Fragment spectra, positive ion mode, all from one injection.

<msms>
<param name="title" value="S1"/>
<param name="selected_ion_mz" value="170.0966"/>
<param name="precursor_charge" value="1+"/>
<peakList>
<p mz="72.9523" intensity="33"/>
<p mz="92.0500" intensity="106" ion="C6H6N+ (C6H6 lost)"/>
<p mz="93.0579" intensity="136" ion="C6H7N+•"/>
<p mz="95.0642" intensity="38"/>
<p mz="111.8427" intensity="33"/>
<p mz="137.9460" intensity="34"/>
<p mz="170.0965" intensity="999" ion="C12H12N+ (precursor)"/>
</peakList>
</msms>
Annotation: Ion formula C12H12N+; adduct and structure open. Eluted at 9.4 min.

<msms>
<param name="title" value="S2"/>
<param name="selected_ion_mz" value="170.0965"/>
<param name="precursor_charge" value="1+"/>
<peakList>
<p mz="91.9635" intensity="40"/>
<p mz="92.0501" intensity="119" ion="C6H6N+ (C6H6 lost)"/>
<p mz="93.0578" intensity="103" ion="C6H7N+•"/>
<p mz="110.8665" intensity="32"/>
<p mz="170.0963" intensity="999" ion="C12H12N+ (precursor)"/>
</peakList>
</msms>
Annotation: Ion formula C12H12N+; adduct and structure open. Likely class: Benzene and substituted derivatives. Eluted at 9.4 min.

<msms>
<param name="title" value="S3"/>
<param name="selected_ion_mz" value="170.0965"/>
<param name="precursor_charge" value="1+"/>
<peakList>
<p mz="92.0501" intensity="108" ion="C6H6N+ (C6H6 lost)"/>
<p mz="93.0577" intensity="132" ion="C6H7N+•"/>
<p mz="123.0125" intensity="35"/>
<p mz="131.9037" intensity="35"/>
<p mz="170.0964" intensity="999" ion="C12H12N+ (precursor)"/>
</peakList>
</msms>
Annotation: Ion formula C12H12N+; adduct and structure open. Likely class: Benzene and substituted derivatives. Eluted at 9.5 min.

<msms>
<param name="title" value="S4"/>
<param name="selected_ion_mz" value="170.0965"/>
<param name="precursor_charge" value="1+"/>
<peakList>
<p mz="92.0503" intensity="115" ion="C6H6N+ (C6H6 lost)"/>
<p mz="93.0581" intensity="113" ion="C6H7N+•"/>
<p mz="152.1990" intensity="39"/>
<p mz="170.0964" intensity="999" ion="C12H12N+ (precursor)"/>
</peakList>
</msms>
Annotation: Ion formula C12H12N+; adduct and structure open. Eluted at 9.5 min.

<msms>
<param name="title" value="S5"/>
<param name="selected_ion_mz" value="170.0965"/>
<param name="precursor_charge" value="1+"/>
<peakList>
<p mz="56.9068" intensity="38"/>
<p mz="70.0035" intensity="36"/>
<p mz="92.0501" intensity="106" ion="C6H6N+ (C6H6 lost)"/>
<p mz="93.0578" intensity="155" ion="C6H7N+•"/>
<p mz="116.0591" intensity="51"/>
<p mz="170.0964" intensity="999" ion="C12H12N+ (precursor)"/>
</peakList>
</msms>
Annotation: Ion formula C12H12N+; adduct and structure open. Likely class: Benzene and substituted derivatives. Eluted at 9.6 min.

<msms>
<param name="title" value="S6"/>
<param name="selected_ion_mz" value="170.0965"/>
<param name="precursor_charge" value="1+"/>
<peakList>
<p mz="63.9926" intensity="35"/>
<p mz="92.0500" intensity="109" ion="C6H6N+ (C6H6 lost)"/>
<p mz="93.0579" intensity="145" ion="C6H7N+•"/>
<p mz="106.0378" intensity="39"/>
<p mz="114.9367" intensity="43"/>
<p mz="120.9100" intensity="45"/>
<p mz="170.0963" intensity="999" ion="C12H12N+ (precursor)"/>
</peakList>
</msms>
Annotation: Ion formula C12H12N+; adduct and structure open. Likely class: Benzene and substituted derivatives. Eluted at 9.9 min.

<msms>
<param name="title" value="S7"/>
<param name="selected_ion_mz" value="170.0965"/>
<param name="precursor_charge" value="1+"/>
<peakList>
<p mz="65.9704" intensity="32"/>
<p mz="92.0500" intensity="159" ion="C6H6N+ (C6H6 lost)"/>
<p mz="93.0579" intensity="102" ion="C6H7N+•"/>
<p mz="170.0963" intensity="999" ion="C12H12N+ (precursor)"/>
</peakList>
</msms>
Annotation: Ion formula C12H12N+; adduct and structure open. Eluted at 10.1 min.

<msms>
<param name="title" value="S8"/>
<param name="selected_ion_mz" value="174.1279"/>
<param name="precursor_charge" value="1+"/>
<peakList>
<p mz="71.0373" intensity="63"/>
<p mz="103.9383" intensity="78"/>
<p mz="118.0659" intensity="73" ion="C8H8N+ (C4H8 lost)"/>
<p mz="132.0810" intensity="188" ion="C9H10N+ (C3H6 lost)"/>
<p mz="145.0890" intensity="83" ion="C10H11N+•"/>
<p mz="174.1275" intensity="999" ion="C12H16N+ (precursor)"/>
</peakList>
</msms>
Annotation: Likely formula C12H15N ([M+H]+, ion C12H16N+). Eluted at 10.3 min.
Chance of each structure for C12H15N [M+H]+: 2,2,4-Trimethyl-1,2-dihydroquinoline, CC1=CC(C)(C)Nc2ccccc21: 48%; CC1Cc2cccc3c2N1C(C)C3: 4%; not listed: 48%

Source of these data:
Organism: Pueraria montana var. lobata
Mass spectrometer: orbitrap Q-Exactive focus
Material: donor compartment buffer with extract after jejunum exposure
Time: 100 min
Treatment: exposed to porcine jejunum
Dataset: 2107 absorption Pueraria montana lobata
MassIVE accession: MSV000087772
